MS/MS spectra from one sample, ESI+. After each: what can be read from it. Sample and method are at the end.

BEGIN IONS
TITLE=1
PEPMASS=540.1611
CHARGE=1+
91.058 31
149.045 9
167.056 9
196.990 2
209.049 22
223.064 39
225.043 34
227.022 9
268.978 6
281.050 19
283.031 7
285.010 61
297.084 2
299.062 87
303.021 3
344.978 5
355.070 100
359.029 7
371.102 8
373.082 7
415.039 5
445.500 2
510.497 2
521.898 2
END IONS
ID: Unknown. RT 451 s.

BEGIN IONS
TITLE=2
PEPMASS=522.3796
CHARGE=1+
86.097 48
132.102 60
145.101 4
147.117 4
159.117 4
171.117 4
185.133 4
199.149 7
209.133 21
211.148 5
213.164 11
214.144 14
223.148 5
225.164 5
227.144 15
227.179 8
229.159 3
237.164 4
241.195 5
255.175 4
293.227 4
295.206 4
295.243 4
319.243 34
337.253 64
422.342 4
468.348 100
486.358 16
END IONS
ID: [M+H]+ of C30H51NO6: Leucocholic acid, CC(C)CC(NC(=O)CCC(C)C1CCC2C3C(O)CC4CC(O)CCC4(C)C3CC(O)C12C)C(=O)O, or an isomer much like it. Likely class: Steroids and steroid derivatives. Estimated probability 0.95. RT 287 s.
Possible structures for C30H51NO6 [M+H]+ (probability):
- Leucocholic acid, CC(C)CC(NC(=O)CCC(C)C1CCC2C3C(O)CC4CC(O)CCC4(C)C3CC(O)C12C)C(=O)O 8%
- Ile-CA, CCC(C)C(NC(=O)CCC(C)C1CCC2C3C(O)CC4CC(O)CCC4(C)C3CC(O)C12C)C(=O)O 6%
- CC(CCC(=O)NCCCCCC(=O)O)C1CCC2C3C(O)CC4CC(O)CCC4(C)C3CC(O)C12C 6%
- CCC(C)C(NC(=O)CCC(C)C1CCC2C3CC(O)C4CC(O)CCC4(C)C3CC(O)C12C)C(=O)O 3%
- COC(=O)C(NC(=O)CCC(C)C1CCC2C3C(O)CC4CC(O)CCC4(C)C3CC(O)C12C)C(C)C 3%
- other 74%

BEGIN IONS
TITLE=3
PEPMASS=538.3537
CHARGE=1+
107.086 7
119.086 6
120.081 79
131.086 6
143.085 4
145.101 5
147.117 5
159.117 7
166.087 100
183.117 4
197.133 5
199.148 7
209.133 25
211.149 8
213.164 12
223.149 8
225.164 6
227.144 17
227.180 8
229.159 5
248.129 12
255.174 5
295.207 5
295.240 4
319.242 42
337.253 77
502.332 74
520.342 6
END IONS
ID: Composition C33H48NO5+; not identified further. Likely class: Steroids and steroid derivatives. Estimated probability 1.00. RT 293 s.
Possible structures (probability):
- Phe-CA, CC(CCC(=O)NC(Cc1ccccc1)C(=O)O)C1CCC2C3C(O)CC4CC(O)CCC4(C)C3CC(O)C12C as [M+H-H2O]+ 30%
- 7-oxophenylalaninolithocholic acid, CC(CCC(=O)NC(Cc1ccccc1)C(=O)O)C1CCC2C3C(=O)CC4CC(O)CCC4(C)C3CCC12C as [M+H]+ 7%
- CC(CCC(=O)NC(Cc1ccccc1)C(=O)O)C1CCC2=C3CCC4CC(O)CCC4(C)C3CC(O)C21C as [M+H]+ (in silico) 4%
- other 59%

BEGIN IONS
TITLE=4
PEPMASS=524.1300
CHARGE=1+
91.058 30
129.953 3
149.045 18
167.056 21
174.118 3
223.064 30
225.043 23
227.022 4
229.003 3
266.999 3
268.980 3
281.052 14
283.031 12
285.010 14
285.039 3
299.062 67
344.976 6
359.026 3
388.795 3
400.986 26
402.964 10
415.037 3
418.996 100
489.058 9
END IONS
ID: Unknown. RT 468 s.

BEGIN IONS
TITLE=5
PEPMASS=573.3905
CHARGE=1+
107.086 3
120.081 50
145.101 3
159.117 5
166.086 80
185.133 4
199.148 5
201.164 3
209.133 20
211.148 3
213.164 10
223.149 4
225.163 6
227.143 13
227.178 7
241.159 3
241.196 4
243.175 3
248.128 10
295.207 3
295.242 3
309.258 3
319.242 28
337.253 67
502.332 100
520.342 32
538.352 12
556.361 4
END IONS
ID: Assigned ions: 502.332 C33H44NO3+, 337.253 C24H33O+, 166.086 C9H12NO2+. Ion C33H53N2O6+, likely [M+NH4]+ of C33H49NO6; structure open. Likely class: Steroids and steroid derivatives. Estimated probability 0.98. RT 291 s.
Possible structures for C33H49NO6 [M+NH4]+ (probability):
- Phe-CA, CC(CCC(=O)NC(Cc1ccccc1)C(=O)O)C1CCC2C3C(O)CC4CC(O)CCC4(C)C3CC(O)C12C 20%
- Phe-gMCA, CC(CCC(=O)NC(Cc1ccccc1)C(=O)O)C1CCC2C3C(O)C(O)C4CC(O)CCC4(C)C3CCC12C (in silico) 16%
- other 64%

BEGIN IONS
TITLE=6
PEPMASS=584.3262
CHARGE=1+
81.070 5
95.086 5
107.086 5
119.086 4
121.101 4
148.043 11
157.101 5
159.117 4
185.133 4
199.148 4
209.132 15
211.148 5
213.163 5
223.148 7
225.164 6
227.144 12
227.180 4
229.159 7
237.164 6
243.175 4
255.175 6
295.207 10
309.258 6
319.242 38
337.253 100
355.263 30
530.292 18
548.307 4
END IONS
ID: Fragment formulas: 337.253 C24H33O+, 319.242 C24H31+. Best formula C30H49NO8S as [M+H]+; not identified further. RT 310 s.

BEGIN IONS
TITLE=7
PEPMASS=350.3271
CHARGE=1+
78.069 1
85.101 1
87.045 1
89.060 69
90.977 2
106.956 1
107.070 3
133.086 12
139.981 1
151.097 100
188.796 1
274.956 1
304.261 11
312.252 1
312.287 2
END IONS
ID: Ion C19H44NO4+, likely [M+NH4]+ of C19H40O4; structure open. Likely class: Organooxygen compounds. Estimated probability 0.94. RT 432 s.
Possible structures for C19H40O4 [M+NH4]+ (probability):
- 2-[2-(2-tridecoxyethoxy)ethoxy]ethanol, CCCCCCCCCCCCCOCCOCCOCCO 50%
- 2-[2-(2-tridecan-2-yloxyethoxy)ethoxy]ethanol, CCCCCCCCCCCC(C)OCCOCCOCCO 9%
- other 41%

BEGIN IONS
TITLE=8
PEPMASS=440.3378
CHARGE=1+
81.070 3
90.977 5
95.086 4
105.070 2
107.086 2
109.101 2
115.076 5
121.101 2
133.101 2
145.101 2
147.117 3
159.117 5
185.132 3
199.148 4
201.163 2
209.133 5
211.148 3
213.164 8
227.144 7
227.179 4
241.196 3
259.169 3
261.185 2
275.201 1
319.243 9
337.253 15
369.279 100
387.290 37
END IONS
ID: Tentative: Cholic Acid, Methyl Ester (C25H42O5, [M+NH4]+), COC(=O)CCC(C)C1CCC2C3C(O)CC4CC(O)CCC4(C)C3CC(O)C12C, or a close isomer. Compound class: Steroids and steroid derivatives. RT 329 s.

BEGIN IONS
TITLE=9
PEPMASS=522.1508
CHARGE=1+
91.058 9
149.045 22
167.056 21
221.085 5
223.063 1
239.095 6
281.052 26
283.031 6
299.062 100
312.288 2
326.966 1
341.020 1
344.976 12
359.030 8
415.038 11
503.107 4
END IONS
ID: No confident match or formula. RT 455 s.

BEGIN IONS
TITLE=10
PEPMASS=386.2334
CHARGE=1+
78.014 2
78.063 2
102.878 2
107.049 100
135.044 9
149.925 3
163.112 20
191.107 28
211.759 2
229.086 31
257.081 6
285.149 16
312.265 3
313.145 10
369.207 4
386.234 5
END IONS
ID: Composition C23H32NO4+; not identified further. Likely class: Benzene and substituted derivatives. Estimated probability 0.99. RT 432 s.

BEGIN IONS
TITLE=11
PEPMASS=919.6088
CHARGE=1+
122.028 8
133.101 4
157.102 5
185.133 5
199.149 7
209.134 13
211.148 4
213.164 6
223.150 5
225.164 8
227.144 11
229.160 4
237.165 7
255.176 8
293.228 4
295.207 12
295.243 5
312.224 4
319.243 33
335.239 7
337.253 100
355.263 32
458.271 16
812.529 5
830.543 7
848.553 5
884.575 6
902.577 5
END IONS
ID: No confident match or formula. RT 382 s.

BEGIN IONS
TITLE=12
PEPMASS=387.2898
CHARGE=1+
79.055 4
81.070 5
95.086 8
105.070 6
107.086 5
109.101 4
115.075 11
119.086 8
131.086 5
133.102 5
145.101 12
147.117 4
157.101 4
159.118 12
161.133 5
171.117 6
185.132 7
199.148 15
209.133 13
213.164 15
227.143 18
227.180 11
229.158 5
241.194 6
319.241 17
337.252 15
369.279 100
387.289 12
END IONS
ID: Fragments: 369.279 C25H37O2+, 337.252 C24H33O+, 227.143 C16H19O+, 199.148 C15H19+. Composition C25H39O3+; not identified further. Likely class: Steroids and steroid derivatives. Estimated probability 1.00. RT 325 s.

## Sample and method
Instrument: Q Exactive
Sample metadata: material: synthetic conjugated bile acid mixture (bile acids CA, CDCA, DCA, HDCA, UDCA, aMCA, bMCA, gMCA with amino acids); method: Q Exactive, positive mode LC-MS/MS; run type: standard
Study: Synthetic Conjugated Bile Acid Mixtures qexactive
Tags: bile acids, synthesis, standards
